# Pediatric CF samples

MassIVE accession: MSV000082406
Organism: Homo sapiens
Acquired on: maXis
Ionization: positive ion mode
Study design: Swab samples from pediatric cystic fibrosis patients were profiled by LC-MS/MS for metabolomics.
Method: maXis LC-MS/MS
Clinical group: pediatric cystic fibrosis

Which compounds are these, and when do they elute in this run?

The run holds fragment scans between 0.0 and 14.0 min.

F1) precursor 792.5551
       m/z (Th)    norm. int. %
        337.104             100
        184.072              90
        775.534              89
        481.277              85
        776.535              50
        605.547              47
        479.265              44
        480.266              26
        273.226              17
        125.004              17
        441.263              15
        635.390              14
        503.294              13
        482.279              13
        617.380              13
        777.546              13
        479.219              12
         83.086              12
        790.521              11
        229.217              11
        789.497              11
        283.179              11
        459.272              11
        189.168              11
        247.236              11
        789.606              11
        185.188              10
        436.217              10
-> Precursor ion composition C45H79NO8P+; no structure assigned. Retention 8.6 min.
Peak formulas, by exact mass: m/z 83.086 C6H11+ | m/z 184.072 C5H15NO4P+ | m/z 337.104 C13H22O8P+ | m/z 441.263 C27H37O5+ | m/z 479.219 C25H36O7P+ | m/z 605.547 C39H73O4+ | m/z 617.380 C35H56NO6P+• | m/z 635.390 C35H58NO7P+• | m/z 776.535 C45H77O8P+•

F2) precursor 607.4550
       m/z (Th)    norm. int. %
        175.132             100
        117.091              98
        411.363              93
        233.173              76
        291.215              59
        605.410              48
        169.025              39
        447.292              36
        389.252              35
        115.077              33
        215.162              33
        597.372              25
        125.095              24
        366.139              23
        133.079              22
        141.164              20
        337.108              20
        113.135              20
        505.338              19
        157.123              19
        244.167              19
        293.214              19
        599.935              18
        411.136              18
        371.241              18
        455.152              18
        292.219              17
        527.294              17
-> The ion is C36H63O7+. Estimated probability 0.90. Retention 8.3 min.
Peak formulas, by exact mass: m/z 117.091 C6H13O2+ | m/z 125.095 C8H13O+ | m/z 141.164 C10H21+ | m/z 157.123 C9H17O2+ | m/z 175.132 C9H19O3+ | m/z 233.173 C12H25O4+ | m/z 291.215 C15H31O5+ | m/z 371.241 C20H35O6+ | m/z 389.252 C20H37O7+ | m/z 411.363 C29H47O+

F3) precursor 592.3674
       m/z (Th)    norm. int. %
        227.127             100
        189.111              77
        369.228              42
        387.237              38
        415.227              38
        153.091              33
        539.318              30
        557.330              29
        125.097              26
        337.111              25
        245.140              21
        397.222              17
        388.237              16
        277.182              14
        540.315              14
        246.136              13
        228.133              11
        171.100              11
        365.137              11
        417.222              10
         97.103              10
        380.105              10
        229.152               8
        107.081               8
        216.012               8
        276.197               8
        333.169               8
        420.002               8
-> The ion is C29H54NO11+. Estimated probability 0.94. Retention 6.1 min.
Peak formulas, by exact mass: m/z 153.091 C9H13O2+ | m/z 189.111 C9H17O4+ | m/z 227.127 C12H19O4+ | m/z 245.140 C15H19NO2+• | m/z 277.182 C20H23N+• | m/z 337.111 C13H21O10+ | m/z 369.228 C20H33O6+ | m/z 387.237 C20H35O7+ | m/z 539.318 C29H47O9+ (loss of 2 H2O + NH3) | m/z 540.315 C28H46NO9+ (loss of CH8O2) | m/z 557.330 C29H49O10+ (loss of H2O + NH3)

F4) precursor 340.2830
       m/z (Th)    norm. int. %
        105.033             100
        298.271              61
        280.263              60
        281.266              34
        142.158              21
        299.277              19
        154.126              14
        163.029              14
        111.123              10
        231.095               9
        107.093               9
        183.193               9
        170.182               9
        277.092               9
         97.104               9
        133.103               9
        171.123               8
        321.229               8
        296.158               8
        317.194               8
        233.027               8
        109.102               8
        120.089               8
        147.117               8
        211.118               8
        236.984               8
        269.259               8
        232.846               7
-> The ion is C20H38NO3+. Estimated probability 0.92. Retention 7.9 min.
Peak formulas, by exact mass: m/z 105.033 C7H5O+ | m/z 142.158 C9H20N+ | m/z 147.117 C11H15+ | m/z 280.263 C18H34NO+ (loss of C2H4O2)

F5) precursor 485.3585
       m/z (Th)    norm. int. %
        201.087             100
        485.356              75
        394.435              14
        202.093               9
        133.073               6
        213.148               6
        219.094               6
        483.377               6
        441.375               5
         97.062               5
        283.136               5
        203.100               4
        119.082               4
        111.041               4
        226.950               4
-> Ion C29H50NaO4+, likely [M+Na]+ of C29H50O4; structure open. This ion alone may not settle the call. Estimated probability 0.91. Retention 10.5 min.
Peak formulas, by exact mass: m/z 97.062 C4H10NaO+ | m/z 111.041 C4H8NaO2+ | m/z 201.087 C11H14NaO2+ | m/z 213.148 C12H21O3+ | m/z 485.356 C29H50NaO4+ precursor
